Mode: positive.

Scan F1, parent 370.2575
[57.0700,8] [C4H9+], [60.0445,12] [C2H6NO+], [67.0542,6] [C5H7+], [74.0235,35] [C2H4NO2+], [79.0541,4] [C6H7+],
[80.0493,8] [C5H6N+], [81.0697,12] [C6H9+], [85.1010,35] [C6H13+], [91.0540,7] [C7H7+], [93.0697,10] [C7H9+],
[95.0853,12] [C7H11+], [97.0646,4] [C6H9O+], [97.1010,5] [C7H13+], [104.0340,32] [C3H6NO3+], [105.0697,5] [C8H9+],
[107.0853,4] [C8H11+], [109.0645,4] [C7H9O+], [109.1010,6] [C8H13+], [113.0958,51] [C7H13O+], [119.0852,5] [C9H11+],
[121.1009,10] [C9H13+], [131.0852,4] [C10H11+], [133.1009,26] [C10H13+], [135.1165,5] [C10H15+], [149.1321,6] [C11H17+],
[203.1790,5] [C15H23+], [219.2101,5] [C16H27+], [232.0599,6], [243.2101,7] [C18H27+], [261.2207,5] [C18H29O+],
[279.2310,14] [C18H31O2+ loss of C2H5NO3], [306.2419,6] [C19H32NO2+ loss of CH2O2 + H2O], [317.2097,5] [C20H29O3+ loss of 2 H2O + NH3], [324.2523,14] [C19H34NO3+ loss of CH2O2], [335.2198,4] [C20H31O4+ loss of H2O + NH3],
[370.2573,100] [C20H36NO5+ precursor]
Composition C20H36NO5+; not identified further. Retention 306 s.

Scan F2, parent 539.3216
[86.0962,100] [C5H12N+], [120.0805,43] [C8H10N+], [166.0858,5] [C9H12NO2+], [199.1800,5] [C11H23N2O+], [233.1643,49] [C14H21N2O+],
[234.1677,3], [261.1592,34] [C15H21N2O2+], [279.1696,23] [C15H23N2O3+], [374.2427,4] [C21H32N3O3+]
Ion C30H43N4O5+, likely [M+H]+ of C30H42N4O5; structure open. Likely class: Polypeptides. Retention 306 s.

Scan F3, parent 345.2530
[55.0545,1] [C4H7+], [69.0698,3] [C5H9+], [81.0697,3] [C6H9+], [83.0854,2] [C6H11+], [86.0599,3] [C4H8NO+],
[95.0490,1] [C6H7O+], [95.0853,3] [C7H11+], [97.1010,5] [C7H13+], [104.0704,2] [C4H10NO2+], [107.0854,1] [C8H11+],
[109.1012,2] [C8H13+], [121.1009,1] [C9H13+], [123.0435,1] [C7H7O2+], [136.0753,2] [C8H10NO+], [139.0384,2],
[149.1069,2] [C9H13N2+], [151.1480,2] [C11H19+], [152.1512,2], [155.0700,2], [161.1070,1] [C10H13N2+],
[174.1147,13] [C11H14N2+•], [193.0856,1], [224.1278,5], [229.1702,1] [C15H21N2+], [231.1851,3] [C15H23N2+],
[241.2346,1], [244.1929,13] [C16H24N2+•], [245.2006,17] [C16H25N2+], [246.2039,2], [274.1670,8] [C16H22N2O2+•],
[293.0927,3], [302.0972,2], [327.1171,1], [328.1551,2], [330.2290,3] [C20H30N2O2+•],
[345.2527,100] [C21H33N2O2+ precursor]
Ion C21H33N2O2+, likely [M+H]+ of C21H32N2O2; structure open. Retention 306 s.

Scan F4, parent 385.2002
[83.0489,21] [C5H7O+], [88.0391,9], [105.0696,11] [C8H9+], [107.0853,11] [C8H11+], [109.0646,9] [C7H9O+],
[109.1011,12] [C8H13+], [111.0803,15] [C7H11O+], [123.0802,11] [C8H11O+], [125.0231,17] [C6H5O3+], [133.1010,10] [C10H13+],
[139.0387,100] [C7H7O3+], [145.1009,14] [C11H13+], [151.0751,12] [C9H11O2+], [167.0701,30] [C9H11O3+], [171.1165,23] [C13H15+],
[179.0700,21] [C10H11O3+], [191.0699,15] [C11H11O3+], [193.0856,12] [C11H13O3+], [195.1165,9] [C15H15+], [204.0650,23],
[213.1270,12] [C15H17O+], [216.0651,16], [217.0857,21] [C13H13O3+], [219.1006,11] [C13H15O3+], [245.1167,10] [C15H17O3+],
[248.0549,9], [251.1261,9], [259.1324,27] [C16H19O3+], [271.1323,9] [C17H19O3+], [285.1479,16] [C18H21O3+],
[313.1435,12] [C19H21O4+ loss of C4H8O], [325.1790,39] [C21H25O3+ loss of C2H4O2], [350.1743,17], [367.1904,24] [C23H27O4+ loss of H2O], [368.1866,13],
[385.2039,14] [C23H29O5+ precursor]
Composition C23H29O5+; not identified further. Retention 308 s.

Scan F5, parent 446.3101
[58.0289,13] [C2H4NO+], [67.0542,8] [C5H7+], [69.0698,7] [C5H9+], [81.0697,11] [C6H9+], [83.0853,5] [C6H11+],
[88.0391,88] [C3H6NO2+], [93.0696,5] [C7H9+], [95.0853,13] [C7H11+], [96.0442,6] [C5H6NO+], [97.1010,5] [C7H13+],
[109.1010,7] [C8H13+], [118.0496,87] [C4H8NO3+], [121.1009,7] [C9H13+], [124.0391,16] [C6H6NO2+], [128.0341,5] [C5H6NO3+],
[138.0547,34] [C7H8NO2+], [142.0496,24] [C6H8NO3+], [150.0546,7] [C8H8NO2+], [164.0701,20] [C9H10NO2+], [165.0543,5] [C9H9O3+],
[263.2364,8] [C18H31O+], [272.2372,5], [290.2471,31], [291.2511,5], [300.2312,10] [C20H30NO+],
[301.2128,6], [318.2423,5] [C20H32NO2+], [332.2574,23] [C21H34NO2+], [350.2680,43] [C21H36NO3+ loss of C2H8O4], [351.2712,6],
[368.2790,6] [C21H38NO4+ loss of C2H6O3], [392.2780,8] [C23H38NO4+ loss of 3 H2O], [410.2888,100] [C23H40NO5+ loss of 2 H2O], [411.2921,18], [428.2993,65] [C23H42NO6+ loss of H2O],
[429.3024,12]
Ion C23H44NO7+, likely [M+H]+ of C23H43NO7; structure open. Retention 311 s.

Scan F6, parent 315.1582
[81.0698,5] [C6H9+], [83.0489,26] [C5H7O+], [91.0540,5] [C7H7+], [95.0853,11] [C7H11+], [105.0696,9] [C8H9+],
[107.0852,8] [C8H11+], [109.0645,9] [C7H9O+], [119.0853,9] [C9H11+], [123.0801,8] [C8H11O+], [125.0596,5] [C7H9O2+],
[128.0618,5], [131.0852,11] [C10H11+], [133.1010,10] [C10H13+], [135.0801,8] [C9H11O+], [137.0959,16] [C9H13O+],
[139.0387,100] [C7H7O3+], [143.0852,39] [C11H11+], [149.0957,5] [C10H13O+], [151.0750,18] [C9H11O2+], [157.1007,7] [C12H13+],
[161.0956,16] [C11H13O+], [165.0907,14] [C10H13O2+], [167.0700,21] [C9H11O3+], [175.1114,5] [C12H15O+], [179.0697,13] [C10H11O3+],
[185.0956,7] [C13H13O+], [191.0699,14] [C11H11O3+], [193.0855,22] [C11H13O3+], [205.0850,6] [C12H13O3+], [206.0927,5],
[221.0799,7] [C12H13O4+ loss of C7H10], [237.1271,6] [C17H17O+ loss of C2H6O3], [269.1530,6] [C18H21O2+ loss of CH2O2], [285.1476,11] [C18H21O3+ loss of CH2O], [297.1477,37] [C19H21O3+ loss of H2O],
[315.1582,51] [C19H23O4+ precursor]
Composition C19H23O4+; not identified further. Retention 314 s.

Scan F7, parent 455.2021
[207.1012,2] [C12H15O3+], [277.0872,4], [283.0934,25] [C15H16NaO4+], [284.0967,3], [297.1096,2] [C16H18NaO4+],
[298.1167,5] [C16H19NaO4+•], [299.1233,2], [309.1449,2] [C18H22NaO3+], [381.1651,2] [C21H26NaO5+ loss of C3H6O2], [411.1765,6] [C22H28NaO6+ loss of C2H4O],
[425.1924,39] [C23H30NaO6+ loss of CH2O], [426.1960,6], [455.2033,100] [C24H32NaO7+ precursor]
Ion C24H32NaO7+, likely [M+Na]+ of C24H32O7; structure open. Retention 318 s.

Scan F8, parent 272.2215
[57.0701,31] [C4H9+], [71.0854,42] [C5H11+], [81.0697,7] [C6H9+], [85.1010,40] [C6H13+], [86.0598,100] [C4H8NO+],
[87.0439,10] [C4H7O2+], [95.0853,27] [C7H11+], [99.0803,7] [C6H11O+], [99.1166,4] [C7H15+], [104.0704,67] [C4H10NO2+],
[109.1010,8] [C8H13+], [139.0386,4], [151.1478,41] [C11H19+], [272.2214,28] [C15H30NO3+ precursor]
Ion C15H30NO3+, likely [M+H]+ of C15H29NO3; structure open. Likely class: Carboxylic acids and derivatives. Retention 318 s.

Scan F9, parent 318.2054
[81.0697,5] [C6H9+], [83.0489,3] [C5H7O+], [95.0853,7] [C7H11+], [109.1010,3], [123.1165,16] [C9H15+],
[136.0391,2], [139.0387,6] [C7H7O3+], [140.0421,5], [141.0434,4], [143.0854,3],
[144.0885,2], [150.0545,2], [154.0494,74] [C7H8NO3+], [155.0531,2], [162.0541,3] [C9H8NO2+],
[165.1635,6] [C12H21+], [168.0647,18] [C8H10NO3+], [182.0807,21] [C9H12NO3+], [194.0791,3], [196.0964,22] [C10H14NO3+],
[216.1014,5] [C13H14NO2+], [222.1120,10] [C12H16NO3+ loss of C7H12], [224.1283,3] [C12H18NO3+ loss of C7H10], [234.1120,3], [248.1275,6] [C14H18NO3+ loss of C5H10],
[250.1434,6] [C14H20NO3+ loss of C5H8], [299.1542,4], [318.2053,100] [C19H28NO3+ precursor]
Composition C19H28NO3+; not identified further. Retention 318 s.

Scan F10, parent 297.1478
[81.0697,3] [C6H9+], [83.0490,12] [C5H7O+], [91.0541,3] [C7H7+], [105.0697,3] [C8H9+], [107.0853,4] [C8H11+],
[119.0853,6] [C9H11+], [125.0594,5] [C7H9O2+], [128.0617,5], [129.0697,3] [C10H9+], [131.0853,9] [C10H11+],
[139.0387,36] [C7H7O3+], [143.0852,46] [C11H11+], [144.0934,6] [C11H12+•], [157.1008,8] [C12H13+], [167.0703,9] [C9H11O3+],
[185.0958,8] [C13H13O+], [191.0699,7] [C11H11O3+], [195.1163,3] [C15H15+], [206.1086,5] [C16H14+•], [209.1320,5] [C16H17+ loss of C3H4O3],
[217.0856,2] [C13H13O3+ loss of C6H8], [219.1163,5] [C17H15+ loss of C2H6O3], [221.1319,6] [C17H17+ loss of C2H4O3], [223.1111,4] [C16H15O+ loss of C3H6O2], [236.1188,3],
[237.1267,7] [C17H17O+ loss of C2H4O2], [238.1344,7] [C17H18O+•], [247.1112,4] [C18H15O+ loss of CH6O2], [251.1425,5] [C18H19O+ loss of CH2O2], [253.1581,4] [C18H21O+ loss of CO2],
[255.1008,4] [C16H15O3+ loss of C3H6], [264.1140,3], [265.1217,7] [C18H17O2+ loss of CH4O], [269.1530,5] [C18H21O2+ loss of CO], [279.1375,3] [C19H19O2+ loss of H2O],
[297.1477,100] [C19H21O3+ precursor]
Composition C19H21O3+; not identified further. Retention 318 s.

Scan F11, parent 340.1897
[60.0445,2] [C2H6NO+], [81.0697,2] [C6H9+], [83.0490,7] [C5H7O+], [95.0854,2] [C7H11+], [107.0853,2] [C8H11+],
[109.0646,2] [C7H9O+], [123.0802,4] [C8H11O+], [131.0853,2] [C10H11+], [139.0387,22] [C7H7O3+], [143.0853,9] [C11H11+],
[145.1010,4] [C11H13+], [151.0749,3] [C9H11O2+], [154.0621,2], [155.0698,2] [C8H11O3+], [157.1009,2] [C12H13+],
[159.0801,3] [C11H11O+], [160.0880,2], [161.0959,3] [C11H13O+], [167.0703,6] [C9H11O3+], [179.0701,4] [C10H11O3+],
[185.0957,5] [C13H13O+], [187.1114,4] [C13H15O+], [191.0700,3] [C11H11O3+], [216.0651,20] [C12H10NO3+], [217.0859,3] [C13H13O3+],
[230.0806,5] [C13H12NO3+], [244.0961,3] [C14H14NO3+ loss of C7H12], [258.1116,3] [C15H16NO3+ loss of C6H10], [285.1475,2] [C18H21O3+ loss of C3H5N], [297.1477,8] [C19H21O3+ loss of C2H5N],
[298.1518,3], [299.1634,5] [C19H23O3+ loss of C2H3N], [308.1847,3], [322.1065,4], [323.1650,2],
[340.1889,100] [C21H26NO3+ precursor]
Composition C21H26NO3+; not identified further. Retention 320 s.

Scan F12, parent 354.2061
[55.0545,2] [C4H7+], [67.0542,2] [C5H7+], [69.0698,2] [C5H9+], [74.0235,3] [C2H4NO2+], [81.0697,3] [C6H9+],
[93.0697,2], [95.0853,3] [C7H11+], [97.1010,5] [C7H13+], [109.1009,2], [121.1009,2],
[139.0385,2], [213.0865,1], [216.0650,47] [C12H10NO3+], [217.0683,4], [230.0806,35] [C13H12NO3+],
[231.0838,3], [244.0963,13] [C14H14NO3+], [256.0962,4] [C15H14NO3+ loss of C7H14], [258.1118,31] [C15H16NO3+ loss of C7H12], [259.1154,2],
[261.2206,2], [270.1117,4] [C16H16NO3+ loss of C6H12], [272.1274,2], [284.1274,14] [C17H18NO3+ loss of C5H10], [298.1427,3] [C18H20NO3+ loss of C4H8],
[354.2053,100] [C22H28NO3+ precursor]
Composition C22H28NO3+; not identified further. Retention 320 s.

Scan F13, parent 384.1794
[69.0698,8] [C5H9+], [218.0443,10] [C11H8NO4+], [230.0443,75] [C12H8NO4+], [231.0476,6], [244.0599,45] [C13H10NO4+],
[245.0633,4], [256.0598,7] [C14H10NO4+], [258.0755,15] [C14H12NO4+], [262.0340,25], [270.0757,6] [C15H12NO4+],
[272.0909,6] [C15H14NO4+], [274.0704,8] [C14H12NO5+], [286.0704,6] [C15H12NO5+ loss of C7H14], [296.0909,20] [C17H14NO4+ loss of C5H12O], [310.1066,42] [C18H16NO4+ loss of C4H10O],
[311.1099,6], [312.1221,27] [C18H18NO4+ loss of C4H8O], [313.1244,3], [324.1226,3], [366.1689,100] [C22H24NO4+ loss of H2O],
[367.1722,15], [384.1792,15] [C22H26NO5+ precursor]
Composition C22H26NO5+; not identified further. Retention 321 s.

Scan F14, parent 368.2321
[69.0698,8] [C5H9+], [88.0391,20] [C3H6NO2+], [105.0697,5] [C8H9+], [130.0649,87] [C9H8N+], [131.0683,5],
[132.0806,5] [C9H10N+], [139.0388,4], [144.0804,21] [C10H10N+], [188.1428,5] [C13H18N+], [198.1273,100] [C14H16N+],
[199.1307,8], [216.0651,5], [230.0443,13], [249.0654,4], [272.0913,4],
[298.1066,3], [300.1699,29] [C17H22N3O2+ loss of C5H8], [301.1736,4], [312.1698,25] [C18H22N3O2+ loss of C4H8], [313.1733,3],
[350.1749,7]
Ion C22H30N3O2+, likely [M+H]+ of C22H29N3O2; structure open. Retention 321 s.
Chance of each structure for C22H29N3O2 [M+H]+: CC(C)=CCC12CC3C(=O)NC(CC(C)C)C(=O)N3C1Nc1ccccc12, p=0.11; Brevicompanine B, C=CC(C)(C)C12CC3C(=O)NC(CC(C)C)C(=O)N3C1Nc1ccccc12, p=0.07; CC(C)=CCn1cc(CC2NC(=O)C(CC(C)C)NC2=O)c2ccccc21 (in silico), p=0.05; CC(C)=CCc1[nH]c2ccccc2c1CC1NC(=O)C(CC(C)C)NC1=O, p=0.05; something else, p=0.72

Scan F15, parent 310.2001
[55.0545,9] [C4H7+], [57.0701,8] [C4H9+], [69.0698,27] [C5H9+], [81.0698,6] [C6H9+], [83.0854,24] [C6H11+],
[95.0853,5] [C7H11+], [97.1010,16] [C7H13+], [109.1010,4] [C8H13+], [110.0234,5] [C5H4NO2+], [138.0184,9] [C6H4NO3+],
[139.0261,12] [C6H5NO3+•], [139.0386,5] [C7H7O3+], [140.0340,50] [C6H6NO3+], [141.0419,31] [C6H7NO3+•], [152.0339,8] [C7H6NO3+],
[154.0495,62] [C7H8NO3+], [166.0496,20] [C8H8NO3+], [167.0574,10] [C8H9NO3+•], [168.0652,18] [C8H10NO3+], [170.0444,73] [C7H8NO4+],
[180.0652,10] [C9H10NO3+], [182.0809,12] [C9H12NO3+], [194.0811,6] [C10H12NO3+], [196.0966,15] [C10H14NO3+], [198.0757,4] [C9H12NO4+],
[208.0965,10] [C11H14NO3+], [209.1031,5], [222.1121,12] [C12H16NO3+ loss of C5H12O], [230.0445,12], [240.1227,5] [C12H18NO4+ loss of C5H10],
[265.1063,5], [278.1746,28] [C16H24NO3+ loss of CH4O], [279.1809,6], [292.1901,88] [C17H26NO3+ loss of H2O], [293.1891,8],
[310.2005,100] [C17H28NO4+ precursor]
Composition C17H28NO4+; not identified further. Retention 322 s.

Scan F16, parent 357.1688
[74.0235,9], [81.0697,2], [83.0490,4] [C5H7O+], [95.0854,2], [119.0852,2],
[121.1008,2], [131.0854,3] [C10H11+], [139.0387,14] [C7H7O3+], [139.0749,2], [143.0854,3] [C11H11+],
[151.0751,2], [167.0703,4] [C9H11O3+], [179.0700,2], [193.0856,3] [C11H13O3+], [216.0652,8],
[217.0680,3], [217.1218,2], [245.1168,13] [C15H17O3+], [267.1376,2], [283.0958,2],
[285.1480,4] [C18H21O3+ loss of C3H4O2], [297.1476,5] [C19H21O3+ loss of C2H4O2], [309.1111,2], [311.1629,2], [312.1346,2],
[313.1425,6] [C19H21O4+ loss of C2H4O], [315.1581,5] [C19H23O4+ loss of C2H2O], [320.2497,2], [324.1338,2], [338.2603,3],
[339.1581,62] [C21H23O4+ loss of H2O], [340.1608,9], [357.1687,100] [C21H25O5+ precursor]
Composition C21H25O5+; not identified further. Retention 322 s.

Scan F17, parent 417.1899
[58.0653,11], [74.0235,26], [81.0697,8] [C6H9+], [83.0490,14] [C5H7O+], [89.0595,6] [C4H9O2+],
[93.0697,6] [C7H9+], [95.0853,8] [C7H11+], [97.0646,6] [C6H9O+], [99.0439,100] [C5H7O2+], [119.0853,6] [C9H11+],
[127.0752,10] [C7H11O2+], [133.1008,6] [C10H13+], [134.0961,20], [139.0387,32] [C7H7O3+], [143.0809,11],
[149.0594,7] [C9H9O2+], [153.0907,13] [C9H13O2+], [159.0801,6] [C11H11O+], [165.0907,38] [C10H13O2+], [166.0984,26] [C10H14O2+•],
[167.0699,60] [C9H11O3+], [167.1062,12] [C10H15O2+], [177.0906,6] [C11H13O2+], [183.1013,15] [C10H15O3+], [191.0699,6] [C11H11O3+],
[193.0855,11] [C11H13O3+], [205.0855,23] [C12H13O3+], [207.1010,17] [C12H15O3+], [233.1162,8] [C14H17O3+], [235.0955,6] [C13H15O4+],
[299.1267,14] [C18H19O4+], [338.2589,8], [371.1842,45] [C22H27O5+ loss of CH2O2], [372.1866,6], [399.1786,9] [C23H27O6+ loss of H2O],
[417.1891,42] [C23H29O7+ precursor]
Ion C23H29O7+, likely [M+H]+ of C23H28O7; structure open. Retention 322 s.
Chance of each structure for C23H28O7 [M+H]+: COc1cc(=O)oc(C=CC=CC=CC2(C)OC3(C)C(C)OC(C)(C2=O)C3O)c1C, p=0.14; COc1cc(=O)oc(C=CC=CC2OC2C(C)=CC2(C)OC(C)C(C)(O)C2=O)c1C (in silico), p=0.07; something else, p=0.79

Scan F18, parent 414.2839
[57.0700,6] [C4H9+], [60.0445,13] [C2H6NO+], [67.0542,12] [C5H7+], [69.0698,8] [C5H9+], [74.0235,100] [C2H4NO2+],
[79.0540,6] [C6H7+], [81.0697,15] [C6H9+], [83.0490,6] [C5H7O+], [83.0853,7] [C6H11+], [91.0541,7] [C7H7+],
[93.0697,9] [C7H9+], [95.0853,16] [C7H11+], [97.1010,8] [C7H13+], [100.0391,7] [C4H6NO2+], [104.0340,7] [C3H6NO3+],
[109.1010,11] [C8H13+], [119.0852,8] [C9H11+], [121.1009,11] [C9H13+], [133.1008,12] [C10H13+], [135.1167,8] [C10H15+],
[147.1165,7] [C11H15+], [161.1321,6] [C12H17+], [245.2259,16] [C18H29+], [249.2205,9] [C17H29O+], [261.2207,7] [C18H29O+],
[263.2363,13] [C18H31O+], [272.2369,10] [C19H30N+], [274.2523,8] [C19H32N+], [290.2472,11] [C19H32NO+], [292.2625,6] [C19H34NO+],
[308.2575,19] [C19H34NO2+], [318.2418,27] [C20H32NO2+ loss of C2H8O4], [336.2523,45] [C20H34NO3+ loss of C2H6O3], [337.2554,6], [354.2626,7] [C20H36NO4+ loss of C2H4O2],
[396.2732,10] [C22H38NO5+ loss of H2O]
Ion C22H40NO6+, likely [M+H]+ of C22H39NO6; structure open. Retention 324 s.

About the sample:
Source given for the study: Alternaria
Acquired on: Q Exactive
Method: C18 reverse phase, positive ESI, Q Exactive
Material: fungal culture extract
Time: 3 weeks
Extract: ethyl acetate
Study: Chemical and Genetic Fungal Diversity
MassIVE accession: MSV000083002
